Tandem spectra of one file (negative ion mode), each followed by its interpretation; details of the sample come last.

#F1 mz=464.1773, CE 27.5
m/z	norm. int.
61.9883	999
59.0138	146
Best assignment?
The ion is best explained as C19H30NO12-.
Peak assignments: 59.0138 = C2H3O2-

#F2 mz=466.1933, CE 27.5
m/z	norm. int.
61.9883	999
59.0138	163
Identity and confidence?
The ion is best explained as C19H32NO12-.
Peak assignments: 59.0138 = C2H3O2-

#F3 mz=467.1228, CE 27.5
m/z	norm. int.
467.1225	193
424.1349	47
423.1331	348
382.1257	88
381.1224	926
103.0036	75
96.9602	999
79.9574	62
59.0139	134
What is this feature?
C18H27O12S-; most likely C18H28O12S as [M-H]-. No structure assigned.
Peak assignments: 59.0139 = C2H3O2-; 96.9602 = HO4S-; 103.0036 = C3H3O4-; 381.1224 = C15H25O9S-; 423.1331 = C17H27O10S-; 467.1225 = C18H27O12S- (precursor)

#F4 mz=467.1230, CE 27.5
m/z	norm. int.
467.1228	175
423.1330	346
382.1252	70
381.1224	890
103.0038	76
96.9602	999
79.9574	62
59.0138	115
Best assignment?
C18H27O12S-; most likely C18H28O12S as [M-H]-. No structure assigned.
Peak assignments: 59.0138 = C2H3O2-; 96.9602 = HO4S-; 103.0038 = C3H3O4-; 381.1224 = C15H25O9S-; 423.1330 = C17H27O10S-; 467.1228 = C18H27O12S- (precursor)

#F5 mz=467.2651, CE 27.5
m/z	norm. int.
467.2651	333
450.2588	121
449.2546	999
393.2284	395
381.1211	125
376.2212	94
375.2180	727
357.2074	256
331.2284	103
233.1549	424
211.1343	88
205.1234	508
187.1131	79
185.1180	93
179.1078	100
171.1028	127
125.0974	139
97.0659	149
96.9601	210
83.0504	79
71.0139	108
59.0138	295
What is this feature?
Composition C25H39O8-; not identified further.
Peak assignments: 59.0138 = C2H3O2-; 71.0139 = C3H3O2-; 83.0504 = C5H7O-; 97.0659 = C6H9O-; 125.0974 = C8H13O-; 171.1028 = C9H15O3-; 179.1078 = C11H15O2-; 185.1180 = C10H17O3-; 187.1131 = C13H15O-; 205.1234 = C13H17O2-; 211.1343 = C12H19O3-; 233.1549 = C15H21O2-; 331.2284 = C21H31O3-; 357.2074 = C22H29O4-; 375.2180 = C22H31O5-; 393.2284 = C22H33O6-; 449.2546 = C25H37O7-; 467.2651 = C25H39O8- (precursor)

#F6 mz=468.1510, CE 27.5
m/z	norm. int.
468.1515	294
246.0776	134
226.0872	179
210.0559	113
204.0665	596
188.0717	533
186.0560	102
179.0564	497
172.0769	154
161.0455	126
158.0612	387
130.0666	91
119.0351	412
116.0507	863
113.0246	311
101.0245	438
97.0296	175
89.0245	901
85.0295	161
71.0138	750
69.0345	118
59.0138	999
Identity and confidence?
C21H26NO11-; most likely C21H27NO11 as [M-H]-. No structure assigned.
Peak assignments: 59.0138 = C2H3O2-; 69.0345 = C4H5O-; 71.0138 = C3H3O2-; 85.0295 = C4H5O2-; 89.0245 = C3H5O3-; 97.0296 = C5H5O2-; 101.0245 = C4H5O3-; 113.0246 = C5H5O3-; 116.0507 = C8H6N-; 119.0351 = C4H7O4-; 130.0666 = C9H8N-; 158.0612 = C10H8NO-; 161.0455 = C6H9O5-; 172.0769 = C11H10NO-; 179.0564 = C6H11O6-; 186.0560 = C11H8NO2-; 188.0717 = C11H10NO2-; 204.0665 = C11H10NO3-; 210.0559 = C13H8NO2-; 226.0872 = C14H12NO2-; 246.0776 = C13H12NO4-; 468.1515 = C21H26NO11- (precursor)

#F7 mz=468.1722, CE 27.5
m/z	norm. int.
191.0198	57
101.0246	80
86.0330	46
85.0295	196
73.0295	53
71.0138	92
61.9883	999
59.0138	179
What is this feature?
Ion formula probably C18H30NO13-.
Peak assignments: 59.0138 = C2H3O2-; 71.0138 = C3H3O2-; 73.0295 = C3H5O2-; 85.0295 = C4H5O2-; 101.0246 = C4H5O3-; 191.0198 = C6H7O7-

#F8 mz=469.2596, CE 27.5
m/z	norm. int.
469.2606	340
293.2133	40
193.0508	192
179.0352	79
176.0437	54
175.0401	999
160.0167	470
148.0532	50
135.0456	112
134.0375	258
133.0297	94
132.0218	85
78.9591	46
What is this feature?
C28H37O6-; most likely C28H38O6 as [M-H]-. No structure assigned.
Peak assignments: 133.0297 = C8H5O2-; 134.0375 = C8H6O2-•; 135.0456 = C8H7O2-; 175.0401 = C10H7O3-; 179.0352 = C9H7O4-; 193.0508 = C10H9O4-; 293.2133 = C18H29O3-; 469.2606 = C28H37O6- (precursor)

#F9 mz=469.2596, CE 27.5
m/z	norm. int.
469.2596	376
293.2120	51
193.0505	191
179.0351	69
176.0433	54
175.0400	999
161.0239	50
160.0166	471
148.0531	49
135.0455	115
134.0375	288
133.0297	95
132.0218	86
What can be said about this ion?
C28H37O6-; most likely C28H38O6 as [M-H]-. No structure assigned.
Peak assignments: 133.0297 = C8H5O2-; 134.0375 = C8H6O2-•; 135.0455 = C8H7O2-; 161.0239 = C9H5O3-; 175.0400 = C10H7O3-; 179.0351 = C9H7O4-; 193.0505 = C10H9O4-; 293.2120 = C18H29O3-; 469.2596 = C28H37O6- (precursor)

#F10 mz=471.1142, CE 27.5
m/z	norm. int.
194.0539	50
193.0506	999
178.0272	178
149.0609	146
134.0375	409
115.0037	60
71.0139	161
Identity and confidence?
C20H23O13-; most likely C20H24O13 as [M-H]-. No structure assigned.
Peak assignments: 71.0139 = C3H3O2-; 115.0037 = C4H3O4-; 134.0375 = C8H6O2-•; 149.0609 = C9H9O2-; 178.0272 = C9H6O4-•; 193.0506 = C10H9O4-
Structure candidates for C20H24O13 [M-H]-, most likely first: COc1cc(C=CC(=O)OC(CC(=O)O)C(=O)O)ccc1OC1OC(CO)C(O)C(O)C1O (in silico) (0.13); other (0.87)

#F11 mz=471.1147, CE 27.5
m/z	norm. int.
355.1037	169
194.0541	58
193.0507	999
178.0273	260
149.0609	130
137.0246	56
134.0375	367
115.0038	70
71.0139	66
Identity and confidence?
C20H23O13-; most likely C20H24O13 as [M-H]-. No structure assigned.
Peak assignments: 71.0139 = C3H3O2-; 115.0038 = C4H3O4-; 134.0375 = C8H6O2-•; 137.0246 = C7H5O3-; 149.0609 = C9H9O2-; 178.0273 = C9H6O4-•; 193.0507 = C10H9O4-; 355.1037 = C16H19O9-
Structure candidates for C20H24O13 [M-H]-, most likely first: COc1cc(C=CC(=O)OC(CC(=O)O)C(=O)O)ccc1OC1OC(CO)C(O)C(O)C1O (in silico) (0.13); other (0.87)

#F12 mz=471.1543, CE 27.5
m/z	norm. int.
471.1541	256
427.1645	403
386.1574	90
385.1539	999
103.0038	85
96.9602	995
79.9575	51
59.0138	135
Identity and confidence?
C18H31O12S-; most likely C18H32O12S as [M-H]-. No structure assigned.
Peak assignments: 59.0138 = C2H3O2-; 96.9602 = HO4S-; 103.0038 = C3H3O4-; 385.1539 = C15H29O9S-; 427.1645 = C17H31O10S-; 471.1541 = C18H31O12S- (precursor)

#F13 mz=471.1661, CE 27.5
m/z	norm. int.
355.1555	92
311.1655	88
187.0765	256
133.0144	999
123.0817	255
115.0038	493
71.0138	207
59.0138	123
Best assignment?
Formula only (level 4): C25H28O9, [M-H]-.
Peak assignments: 59.0138 = C2H3O2-; 71.0138 = C3H3O2-; 115.0038 = C4H3O4-; 123.0817 = C8H11O-; 133.0144 = C4H5O5-; 187.0765 = C12H11O2-; 311.1655 = C20H23O3-; 355.1555 = C21H23O5-

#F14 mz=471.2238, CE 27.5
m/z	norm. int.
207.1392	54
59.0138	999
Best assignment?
Formula only (level 4): C23H36O10, [M-H]-.
Peak assignments: 59.0138 = C2H3O2-; 207.1392 = C13H19O2-

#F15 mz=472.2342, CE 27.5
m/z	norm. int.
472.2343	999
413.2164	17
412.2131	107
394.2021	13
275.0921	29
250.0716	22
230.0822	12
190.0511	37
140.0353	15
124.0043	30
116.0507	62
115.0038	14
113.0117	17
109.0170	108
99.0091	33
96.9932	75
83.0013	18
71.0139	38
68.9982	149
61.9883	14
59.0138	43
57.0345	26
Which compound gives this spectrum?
Composition C26H34NO7-; not identified further.
Peak assignments: 57.0345 = C3H5O-; 59.0138 = C2H3O2-; 68.9982 = C3HO2-; 71.0139 = C3H3O2-; 83.0013 = C3HNO2-•; 96.9932 = C4HO3-; 99.0091 = C4H3O3-; 109.0170 = C5H3NO2-•; 113.0117 = C4H3NO3-•; 115.0038 = C4H3O4-; 116.0507 = C8H6N-; 140.0353 = C6H6NO3-; 190.0511 = C10H8NO3-; 230.0822 = C13H12NO3-; 412.2131 = C24H30NO5-; 472.2343 = C26H34NO7- (precursor)

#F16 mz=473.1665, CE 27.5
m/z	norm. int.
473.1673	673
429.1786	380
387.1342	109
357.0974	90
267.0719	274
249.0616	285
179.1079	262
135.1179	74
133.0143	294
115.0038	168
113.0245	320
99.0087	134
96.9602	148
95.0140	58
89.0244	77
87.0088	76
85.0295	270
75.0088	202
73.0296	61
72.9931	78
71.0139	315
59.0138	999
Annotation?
Composition C21H29O12-; not identified further.
Peak assignments: 59.0138 = C2H3O2-; 71.0139 = C3H3O2-; 72.9931 = C2HO3-; 73.0296 = C3H5O2-; 75.0088 = C2H3O3-; 85.0295 = C4H5O2-; 87.0088 = C3H3O3-; 89.0244 = C3H5O3-; 95.0140 = C5H3O2-; 99.0087 = C4H3O3-; 113.0245 = C5H5O3-; 115.0038 = C4H3O4-; 133.0143 = C4H5O5-; 135.1179 = C10H15-; 179.1079 = C11H15O2-; 249.0616 = C9H13O8-; 267.0719 = C9H15O9-; 429.1786 = C20H29O10-; 473.1673 = C21H29O12- (precursor)

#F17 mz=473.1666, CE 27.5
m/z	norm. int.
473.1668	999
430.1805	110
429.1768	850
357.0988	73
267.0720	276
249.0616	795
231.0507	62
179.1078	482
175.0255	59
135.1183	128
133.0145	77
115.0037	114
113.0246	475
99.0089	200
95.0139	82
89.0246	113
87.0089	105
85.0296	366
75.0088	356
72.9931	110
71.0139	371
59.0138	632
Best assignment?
Composition C21H29O12-; not identified further.
Peak assignments: 59.0138 = C2H3O2-; 71.0139 = C3H3O2-; 72.9931 = C2HO3-; 75.0088 = C2H3O3-; 85.0296 = C4H5O2-; 87.0089 = C3H3O3-; 89.0246 = C3H5O3-; 95.0139 = C5H3O2-; 99.0089 = C4H3O3-; 113.0246 = C5H5O3-; 115.0037 = C4H3O4-; 133.0145 = C4H5O5-; 135.1183 = C10H15-; 175.0255 = C6H7O6-; 179.1078 = C11H15O2-; 231.0507 = C9H11O7-; 249.0616 = C9H13O8-; 267.0720 = C9H15O9-; 357.0988 = C19H17O7-; 429.1768 = C20H29O10-; 473.1668 = C21H29O12- (precursor)

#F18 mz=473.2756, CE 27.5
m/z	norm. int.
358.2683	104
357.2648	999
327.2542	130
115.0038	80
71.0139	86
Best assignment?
Formula only (level 4): ion C24H41O9-; adduct uncertain.
Peak assignments: 71.0139 = C3H3O2-; 115.0038 = C4H3O4-; 327.2542 = C19H35O4-; 357.2648 = C20H37O5-

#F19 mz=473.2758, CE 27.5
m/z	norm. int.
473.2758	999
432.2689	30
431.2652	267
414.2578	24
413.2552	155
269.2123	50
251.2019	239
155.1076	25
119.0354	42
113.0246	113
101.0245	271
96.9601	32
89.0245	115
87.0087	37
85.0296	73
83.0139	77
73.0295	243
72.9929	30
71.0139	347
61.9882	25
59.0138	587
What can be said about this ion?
Composition C24H41O9-; not identified further.
Peak assignments: 59.0138 = C2H3O2-; 71.0139 = C3H3O2-; 72.9929 = C2HO3-; 73.0295 = C3H5O2-; 83.0139 = C4H3O2-; 85.0296 = C4H5O2-; 87.0087 = C3H3O3-; 89.0245 = C3H5O3-; 101.0245 = C4H5O3-; 113.0246 = C5H5O3-; 119.0354 = C4H7O4-; 155.1076 = C9H15O2-; 251.2019 = C16H27O2-; 269.2123 = C16H29O3-; 413.2552 = C22H37O7-; 431.2652 = C22H39O8-; 473.2758 = C24H41O9- (precursor)

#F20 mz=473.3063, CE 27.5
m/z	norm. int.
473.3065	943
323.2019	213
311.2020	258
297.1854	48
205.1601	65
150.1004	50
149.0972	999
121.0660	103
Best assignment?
Composition C32H41O3-; not identified further.
Peak assignments: 121.0660 = C8H9O-; 149.0972 = C10H13O-; 205.1601 = C14H21O-; 311.2020 = C21H27O2-; 323.2019 = C22H27O2-; 473.3065 = C32H41O3- (precursor)

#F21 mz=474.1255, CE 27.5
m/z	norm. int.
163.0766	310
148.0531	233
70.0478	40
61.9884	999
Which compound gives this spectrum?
Precursor ion composition C19H24NO13-; no structure assigned.
Peak assignments: 148.0531 = C9H8O2-•; 163.0766 = C10H11O2-

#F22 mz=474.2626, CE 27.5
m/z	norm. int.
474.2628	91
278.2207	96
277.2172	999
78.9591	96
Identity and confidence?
lysophosphatidylethanolamine; LPE 18:3; C23H42NO7P; [M-H]-. Double-bond position and branching are not determined.
Peak assignments: 78.9591 = O3P-; 277.2172 = C18H29O2-; 474.2628 = C23H41NO7P- (precursor)

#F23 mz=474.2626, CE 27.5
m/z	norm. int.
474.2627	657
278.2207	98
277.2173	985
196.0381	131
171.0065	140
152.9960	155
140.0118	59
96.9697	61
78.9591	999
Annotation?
Fragments are those of a lysophosphatidylethanolamine. Mass fits LPE 18:3, C23H42NO7P, as [M-H]-. The chain is known only by its carbons and double bonds.
Peak assignments: 78.9591 = O3P-; 96.9697 = H2O4P-; 140.0118 = C2H7NO4P-; 152.9960 = C3H6O5P-; 171.0065 = C3H8O6P-; 196.0381 = C5H11NO5P-; 277.2173 = C18H29O2-; 474.2627 = C23H41NO7P- (precursor)

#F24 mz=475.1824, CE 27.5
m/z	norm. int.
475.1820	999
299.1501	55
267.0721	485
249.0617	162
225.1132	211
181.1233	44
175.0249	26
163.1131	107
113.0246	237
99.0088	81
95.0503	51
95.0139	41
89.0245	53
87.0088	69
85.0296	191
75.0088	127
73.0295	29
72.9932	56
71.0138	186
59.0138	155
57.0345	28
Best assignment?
Composition C21H31O12-; not identified further.
Peak assignments: 57.0345 = C3H5O-; 59.0138 = C2H3O2-; 71.0138 = C3H3O2-; 72.9932 = C2HO3-; 73.0295 = C3H5O2-; 75.0088 = C2H3O3-; 85.0296 = C4H5O2-; 87.0088 = C3H3O3-; 89.0245 = C3H5O3-; 95.0139 = C5H3O2-; 95.0503 = C6H7O-; 99.0088 = C4H3O3-; 113.0246 = C5H5O3-; 163.1131 = C11H15O-; 175.0249 = C6H7O6-; 181.1233 = C11H17O2-; 225.1132 = C12H17O4-; 249.0617 = C9H13O8-; 267.0721 = C9H15O9-; 299.1501 = C15H23O6-; 475.1820 = C21H31O12- (precursor)

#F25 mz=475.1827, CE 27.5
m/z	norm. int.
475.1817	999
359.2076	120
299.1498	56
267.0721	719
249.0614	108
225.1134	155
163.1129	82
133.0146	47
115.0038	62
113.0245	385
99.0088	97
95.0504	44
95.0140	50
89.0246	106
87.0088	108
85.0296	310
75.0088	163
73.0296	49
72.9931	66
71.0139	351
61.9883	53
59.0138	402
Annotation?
Composition C21H31O12-; not identified further.
Peak assignments: 59.0138 = C2H3O2-; 71.0139 = C3H3O2-; 72.9931 = C2HO3-; 73.0296 = C3H5O2-; 75.0088 = C2H3O3-; 85.0296 = C4H5O2-; 87.0088 = C3H3O3-; 89.0246 = C3H5O3-; 95.0140 = C5H3O2-; 95.0504 = C6H7O-; 99.0088 = C4H3O3-; 113.0245 = C5H5O3-; 115.0038 = C4H3O4-; 133.0146 = C4H5O5-; 163.1129 = C11H15O-; 225.1134 = C12H17O4-; 249.0614 = C9H13O8-; 267.0721 = C9H15O9-; 299.1498 = C15H23O6-; 359.2076 = C18H31O7-; 475.1817 = C21H31O12- (precursor)

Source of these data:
Study organism: Raphanus sativus
MS platform: Q Exactive
Data set: Reference metabolome of Raphanus sativus, several tissues, redundant spectra removed
